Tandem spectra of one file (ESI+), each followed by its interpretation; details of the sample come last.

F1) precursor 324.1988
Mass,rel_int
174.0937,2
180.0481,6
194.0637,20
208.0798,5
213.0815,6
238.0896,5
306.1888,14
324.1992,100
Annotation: Formula C18H29NO2S ([M+H]+), rings plus double bonds: 5. No structure assigned. tR 9.4 min.
Annotated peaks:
180.0481 = C9H10NOS+ (C9H20O lost)
194.0637 = C10H12NOS+ (C8H18O lost)
208.0798 = C11H14NOS+ (C7H16O lost)
213.0815 = C10H15NO2S+•
238.0896 = C12H16NO2S+ (C6H14 lost)
306.1888 = C18H28NOS+ (H2O lost)
324.1992 = C18H30NO2S+ (precursor)

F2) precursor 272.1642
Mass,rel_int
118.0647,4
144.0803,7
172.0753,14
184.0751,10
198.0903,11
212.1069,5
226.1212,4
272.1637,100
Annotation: No confident match or formula. tR 9.7 min.

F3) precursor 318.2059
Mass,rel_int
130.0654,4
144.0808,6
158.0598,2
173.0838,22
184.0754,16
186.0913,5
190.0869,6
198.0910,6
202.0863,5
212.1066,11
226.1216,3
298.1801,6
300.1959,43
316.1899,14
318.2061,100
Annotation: Level 4: C19H28NO3+. tR 9.8 min.
Annotated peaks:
130.0654 = C9H8N+ (C10H20O3 lost)
144.0808 = C10H10N+ (C9H18O3 lost)
158.0598 = C10H8NO+ (C9H20O2 lost)
173.0838 = C11H11NO+•
186.0913 = C12H12NO+ (C7H16O2 lost)
190.0869 = C11H12NO2+ (C8H16O lost)
202.0863 = C12H12NO2+ (C7H16O lost)
300.1959 = C19H26NO2+ (H2O lost)
318.2061 = C19H28NO3+ (precursor)

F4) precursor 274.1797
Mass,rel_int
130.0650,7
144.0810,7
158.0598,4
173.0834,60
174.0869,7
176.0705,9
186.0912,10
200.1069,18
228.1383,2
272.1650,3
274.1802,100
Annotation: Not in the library, but it fragments like HMHQ (CCCCCCCc1nc2ccccc2c(O)c1C) offset by +15.9949 = +O. Formula C17H23NO2, [M+H]+. Suggests an extra oxygen (hydroxylated or oxidized form). The scaffold is a hypothesis. tR 9.9 min.
Annotated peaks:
130.0650 = C9H8N+ (C8H16O2 lost)
144.0810 = C10H10N+ (C7H14O2 lost)
173.0834 = C11H11NO+•
176.0705 = C10H10NO2+ (C7H14 lost)
186.0912 = C12H12NO+ (C5H12O lost)
200.1069 = C13H14NO+ (C4H10O lost)
274.1802 = C17H24NO2+ (precursor)

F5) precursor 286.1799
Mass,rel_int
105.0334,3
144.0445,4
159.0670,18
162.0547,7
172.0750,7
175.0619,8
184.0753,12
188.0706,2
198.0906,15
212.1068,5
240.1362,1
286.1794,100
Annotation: Not annotated. tR 9.9 min.

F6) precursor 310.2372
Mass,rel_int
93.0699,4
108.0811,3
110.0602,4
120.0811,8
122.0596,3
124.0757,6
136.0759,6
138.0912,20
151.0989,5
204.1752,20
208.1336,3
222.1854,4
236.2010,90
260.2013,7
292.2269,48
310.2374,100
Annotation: Composition C18H32NO3+; not identified further. Confidence 0.99. tR 10.1 min.
Annotated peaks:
93.0699 = C7H9+
110.0602 = C6H8NO+
120.0811 = C8H10N+ (C10H22O3 lost)
124.0757 = C7H10NO+ (C11H22O2 lost)
136.0759 = C8H10NO+ (C10H22O2 lost)
138.0912 = C8H12NO+ (C10H20O2 lost)
204.1752 = C14H22N+ (C4H10O3 lost)
222.1854 = C14H24NO+ (C4H8O2 lost)
236.2010 = C15H26NO+ (C3H6O2 lost)
260.2013 = C17H26NO+ (CH6O2 lost)
292.2269 = C18H30NO2+ (H2O lost)
310.2374 = C18H32NO3+ (precursor)

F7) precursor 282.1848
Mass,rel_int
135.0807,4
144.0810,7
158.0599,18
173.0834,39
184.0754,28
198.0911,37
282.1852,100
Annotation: C19H24NO+ fits the precursor and fragments; [M+H]+ of C19H23NO. Structure not assigned. tR 10.1 min.
Annotated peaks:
135.0807 = C9H11O+ (C10H13N lost)
144.0810 = C10H10N+ (C9H14O lost)
158.0599 = C10H8NO+ (C9H16 lost)
173.0834 = C11H11NO+•
184.0754 = C12H10NO+ (C7H14 lost)
198.0911 = C13H12NO+ (C6H12 lost)
282.1852 = C19H24NO+ (precursor)

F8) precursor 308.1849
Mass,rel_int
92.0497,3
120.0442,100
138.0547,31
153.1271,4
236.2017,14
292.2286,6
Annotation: Ion C17H26NO4+, likely [M+H]+ of C17H25NO4; structure open. Likely class: Benzene and substituted derivatives. Confidence 0.99. tR 10.3 min.
Annotated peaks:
120.0442 = C7H6NO+ (C10H20O3 lost)
138.0547 = C7H8NO2+ (C10H18O2 lost)
236.2017 = C15H26NO+ (C2O3 lost)
Candidates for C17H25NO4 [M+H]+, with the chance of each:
O=C(CCCCCCCCCO)Nc1ccccc1C(=O)O (in silico), p=0.15
none of these, p=0.85

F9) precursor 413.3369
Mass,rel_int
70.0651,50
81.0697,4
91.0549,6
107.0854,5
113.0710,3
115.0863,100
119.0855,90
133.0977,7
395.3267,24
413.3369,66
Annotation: Ion C23H45N2O4+, likely [M+H]+ of C23H44N2O4; structure open. Likely class: Carboxylic acids and derivatives. Confidence 0.94. tR 10.4 min.
Annotated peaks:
70.0651 = C4H8N+
81.0697 = C6H9+
91.0549 = C7H7+
107.0854 = C8H11+
115.0863 = C5H11N2O+
119.0855 = C9H11+
133.0977 = C5H13N2O2+
395.3267 = C23H43N2O3+ (H2O lost)
413.3369 = C23H45N2O4+ (precursor)

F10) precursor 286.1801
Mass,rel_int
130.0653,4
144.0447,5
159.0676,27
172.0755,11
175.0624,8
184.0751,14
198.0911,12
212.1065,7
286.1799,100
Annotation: Unassigned. tR 10.6 min.

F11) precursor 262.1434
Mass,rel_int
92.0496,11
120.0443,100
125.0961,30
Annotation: Composition C15H20NO3+; not identified further. Likely class: Benzene and substituted derivatives. Confidence 1.00. tR 10.7 min.
Annotated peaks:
92.0496 = C6H6N+ (C9H14O3 lost)
120.0443 = C7H6NO+ (C8H14O2 lost)
125.0961 = C8H13O+ (C7H7NO2 lost)

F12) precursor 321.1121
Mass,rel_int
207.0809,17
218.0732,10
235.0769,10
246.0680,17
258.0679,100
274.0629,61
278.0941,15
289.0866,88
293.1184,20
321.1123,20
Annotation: Ion C20H17O4+, likely [M+H]+ of C20H16O4; structure open. Confidence 0.94. tR 10.7 min.
Annotated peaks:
207.0809 = C15H11O+ (C5H6O3 lost)
246.0680 = C17H10O2+•
258.0679 = C18H10O2+•
274.0629 = C18H10O3+•
278.0941 = C18H14O3+•
289.0866 = C19H13O3+ (CH4O lost)
321.1123 = C20H17O4+ (precursor)
Candidates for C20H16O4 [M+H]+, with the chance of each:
Betulinan A, COC1=C(c2ccccc2)C(=O)C(OC)=C(c2ccccc2)C1=O, p=0.13
COC12OC1(OC)C1OC1c1c2c2ccccc2c2ccccc12, p=0.04
none of these, p=0.83

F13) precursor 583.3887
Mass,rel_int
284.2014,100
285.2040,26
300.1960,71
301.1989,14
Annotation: Unknown. tR 10.9 min.

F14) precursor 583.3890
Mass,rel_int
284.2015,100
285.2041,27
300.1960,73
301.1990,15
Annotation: Unassigned. tR 11.0 min.

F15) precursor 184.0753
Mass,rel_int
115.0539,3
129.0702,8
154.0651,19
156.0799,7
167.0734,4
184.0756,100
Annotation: Ion C12H10NO+, likely [M+H]+ of C12H9NO; structure open. Confidence 0.98. tR 11.0 min.
Annotated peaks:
115.0539 = C9H7+ (C3H3NO lost)
129.0702 = C10H9+ (C2HNO lost)
154.0651 = C11H8N+ (CH2O lost)
156.0799 = C11H10N+ (CO lost)
167.0734 = C12H9N+•
184.0756 = C12H10NO+ (precursor)

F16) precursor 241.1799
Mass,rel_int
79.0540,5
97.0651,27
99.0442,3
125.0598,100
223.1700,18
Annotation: Ion C14H25O3+, likely [M+H]+ of C14H24O3; structure open. Confidence 0.97. tR 11.2 min.
Annotated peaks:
79.0540 = C6H7+ (C8H18O3 lost)
97.0651 = C6H9O+ (C8H16O2 lost)
125.0598 = C7H9O2+ (C7H16O lost)
223.1700 = C14H23O2+ (H2O lost)
Candidates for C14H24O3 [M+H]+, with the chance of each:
5-hydroxy-3,4-dimethyl-5-octylfuran-2-one, CCCCCCCCC1(O)OC(=O)C(C)=C1C, p=0.11
4-hydroxy-2-methyl-5-octyl-2,3-dihydropyran-6-one, CCCCCCCCC1=C(O)CC(C)OC1=O, p=0.05
none of these, p=0.84

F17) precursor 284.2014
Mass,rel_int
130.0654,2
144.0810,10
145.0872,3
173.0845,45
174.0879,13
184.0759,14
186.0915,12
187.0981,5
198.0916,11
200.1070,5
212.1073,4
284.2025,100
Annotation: No annotation. tR 11.2 min.

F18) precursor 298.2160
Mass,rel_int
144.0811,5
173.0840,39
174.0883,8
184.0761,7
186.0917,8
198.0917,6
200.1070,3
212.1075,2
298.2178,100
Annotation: Ion C20H28NO+, likely [M+H]+ of C20H27NO; structure open. Likely class: Quinolines and derivatives. Confidence 0.97. tR 11.8 min.
Annotated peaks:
144.0811 = C10H10N+ (C10H18O lost)
173.0840 = C11H11NO+•
184.0761 = C12H10NO+ (C8H18 lost)
186.0917 = C12H12NO+ (C8H16 lost)
198.0917 = C13H12NO+ (C7H16 lost)
200.1070 = C13H14NO+ (C7H14 lost)
212.1075 = C14H14NO+ (C6H14 lost)
298.2178 = C20H28NO+ (precursor)
Candidates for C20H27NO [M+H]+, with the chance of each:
2-dec-2-enyl-3-methyl-1H-quinolin-4-one, CCCCCCCC=CCc1[nH]c2ccccc2c(=O)c1C (in silico), p=0.08
3-ethyl-2-non-2-enyl-1H-quinolin-4-one, CCCCCCC=CCc1[nH]c2ccccc2c(=O)c1CC, p=0.07
1,3-dimethyl-2-[(E)-non-2-enyl]quinolin-4-one, CCCCCCC=CCc1c(C)c(=O)c2ccccc2n1C, p=0.04
none of these, p=0.81

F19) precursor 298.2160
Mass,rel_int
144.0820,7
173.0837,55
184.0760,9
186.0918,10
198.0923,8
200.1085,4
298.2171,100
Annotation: Ion C20H28NO+, likely [M+H]+ of C20H27NO; structure open. Likely class: Quinolines and derivatives. Confidence 0.95. tR 12.2 min.
Annotated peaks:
173.0837 = C11H11NO+•
184.0760 = C12H10NO+ (C8H18 lost)
186.0918 = C12H12NO+ (C8H16 lost)
198.0923 = C13H12NO+ (C7H16 lost)
298.2171 = C20H28NO+ (precursor)
Candidates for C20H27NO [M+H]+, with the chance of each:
2-dec-2-enyl-3-methyl-1H-quinolin-4-one, CCCCCCCC=CCc1[nH]c2ccccc2c(=O)c1C (in silico), p=0.08
3-ethyl-2-non-2-enyl-1H-quinolin-4-one, CCCCCCC=CCc1[nH]c2ccccc2c(=O)c1CC, p=0.07
1,3-dimethyl-2-[(E)-non-2-enyl]quinolin-4-one, CCCCCCC=CCc1c(C)c(=O)c2ccccc2n1C, p=0.04
none of these, p=0.81

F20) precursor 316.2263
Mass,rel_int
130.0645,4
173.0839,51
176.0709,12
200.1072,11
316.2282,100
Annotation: Ion C20H30NO2+, likely [M+H]+ of C20H29NO2; structure open. Likely class: Quinolines and derivatives. Confidence 0.98. tR 12.2 min.
Annotated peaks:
130.0645 = C9H8N+ (C11H22O2 lost)
173.0839 = C11H11NO+•
176.0709 = C10H10NO2+ (C10H20 lost)
200.1072 = C13H14NO+ (C7H16O lost)
316.2282 = C20H30NO2+ (precursor)
Candidates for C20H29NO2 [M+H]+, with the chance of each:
2-decyl-1-hydroxy-3-methylquinolin-4-one, CCCCCCCCCCc1c(C)c(=O)c2ccccc2n1O, p=0.15
3-decyl-1-hydroxy-2-methylquinolin-4-one, CCCCCCCCCCc1c(C)n(O)c2ccccc2c1=O, p=0.06
none of these, p=0.79

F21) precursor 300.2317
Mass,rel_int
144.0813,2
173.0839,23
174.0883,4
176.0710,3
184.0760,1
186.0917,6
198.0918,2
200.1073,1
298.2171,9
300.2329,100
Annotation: Ion C20H30NO+, likely [M+H]+ of C20H29NO; structure open. Likely class: Quinolines and derivatives. Confidence 0.99. tR 12.3 min.
Annotated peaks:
144.0813 = C10H10N+ (C10H20O lost)
173.0839 = C11H11NO+•
186.0917 = C12H12NO+ (C8H18 lost)
200.1073 = C13H14NO+ (C7H16 lost)
300.2329 = C20H30NO+ (precursor)
Candidates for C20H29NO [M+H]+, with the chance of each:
2-decyl-3-methyl-1H-quinolin-4-one, CCCCCCCCCCc1[nH]c2ccccc2c(=O)c1C (in silico), p=0.19
2-Undecyl-4(1H)-quinolinone, CCCCCCCCCCCc1cc(=O)c2ccccc2[nH]1, p=0.04
CCCCCCCCCCc1cc(OC)c2ccccc2n1, p=0.04
2-(6,7-dimethyloctyl)-3-methyl-1H-quinolin-4-one, Cc1c(CCCCCC(C)C(C)C)[nH]c2ccccc2c1=O, p=0.04
1-methyl-2-n-decylquinolin-4(1h)-one, CCCCCCCCCCc1cc(=O)c2ccccc2n1C, p=0.03
none of these, p=0.66

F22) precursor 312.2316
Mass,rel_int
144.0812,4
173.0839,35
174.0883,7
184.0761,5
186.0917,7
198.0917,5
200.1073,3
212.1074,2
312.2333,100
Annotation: C21H29NO, [M+H]+, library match (level 2). SMILES CCCCCCCCC=CCc1[nH]c2ccccc2c(=O)c1C Chain isomers are possible. tR 12.6 min.
Annotated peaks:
144.0812 = C10H10N+ (C11H20O lost)
173.0839 = C11H11NO+•
184.0761 = C12H10NO+ (C9H20 lost)
186.0917 = C12H12NO+ (C9H18 lost)
198.0917 = C13H12NO+ (C8H18 lost)
200.1073 = C13H14NO+ (C8H16 lost)
212.1074 = C14H14NO+ (C7H16 lost)
312.2333 = C21H30NO+ (precursor)

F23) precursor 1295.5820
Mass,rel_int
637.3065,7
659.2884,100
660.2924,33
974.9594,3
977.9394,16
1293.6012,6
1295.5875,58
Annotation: Unassigned. tR 15.7 min.

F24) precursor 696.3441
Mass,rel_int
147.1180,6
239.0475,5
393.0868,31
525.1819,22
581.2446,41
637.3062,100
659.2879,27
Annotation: Unknown. tR 15.8 min.

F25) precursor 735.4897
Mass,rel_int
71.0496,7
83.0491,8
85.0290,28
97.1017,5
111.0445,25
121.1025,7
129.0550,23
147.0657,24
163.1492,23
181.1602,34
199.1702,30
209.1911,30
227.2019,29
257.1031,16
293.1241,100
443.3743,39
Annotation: Ion C38H71O13+, likely [M+H]+ of C38H70O13; structure open. Likely class: Fatty Acyls. Confidence 0.96. tR 15.9 min.
Annotated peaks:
71.0496 = C4H7O+
83.0491 = C5H7O+
85.0290 = C4H5O2+
97.1017 = C7H13+
111.0445 = C6H7O2+
129.0550 = C6H9O3+
147.0657 = C6H11O4+
199.1702 = C12H23O2+
293.1241 = C12H21O8+
443.3743 = C26H51O5+
Candidates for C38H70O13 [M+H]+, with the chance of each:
CCCCCCCCCCCC(CC(=O)OC(CCCCCCCCC)CC(=O)O)OC1OC(C)C(O)C(O)C1OC1OC(C)C(O)C(O)C1O (in silico), p=0.12
CCCCCCCCCCCC(CC(=O)O)OC(=O)CC(CCCCCCCCC)OC1OC(C)C(O)C(O)C1OC1OC(C)C(O)C(O)C1O (in silico), p=0.06
none of these, p=0.82

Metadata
Source: Burkholderia thailandensis
Instrument: impact II
Preparation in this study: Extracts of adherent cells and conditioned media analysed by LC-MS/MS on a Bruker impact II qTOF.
Strain: E264
Material: bacterial culture extract
Data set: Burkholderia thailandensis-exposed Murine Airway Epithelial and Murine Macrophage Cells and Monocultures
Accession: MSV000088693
